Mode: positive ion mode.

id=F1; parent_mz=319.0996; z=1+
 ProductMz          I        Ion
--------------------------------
   80.0108          2
   85.0284          3  C4H5O2+
  155.0189          7 C3H7O7+ loss of C8H13NaO2
  157.0104          3 C4H6NaO5+ loss of C7H14O4
  157.0470         14 C5H10NaO4+ loss of C6H10O5
  173.0293          9 C3H9O8+ loss of C8H11NaO
  174.9904          3
  175.1194          3
  185.0434          5
  198.9862          4
  203.0533          5 C6H12NaO6+ loss of C5H8O3
  217.0189          9
  257.0990          4 C10H18NaO6+ loss of CH2O3
  287.0741          4 C10H16NaO8+ loss of CH4O
  301.0080         10
  301.0874          4
  313.7063          3
  319.1000        100 C11H20NaO9+ (precursor)
Result: Ion formula C11H20NaO9+; adduct and structure open. Observed at 0.4 min.

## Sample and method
Sample origin: Homo sapiens
MS platform: Q Exactive
Extract: ethanol-water (1:1)
Clinical group: Staphylococcus aureus device infection
Method: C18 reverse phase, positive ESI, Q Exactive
Material: nasal cavity swab
Treatment: bacteriophage therapy with antibiotics
Title: Bacteriophage
Keywords: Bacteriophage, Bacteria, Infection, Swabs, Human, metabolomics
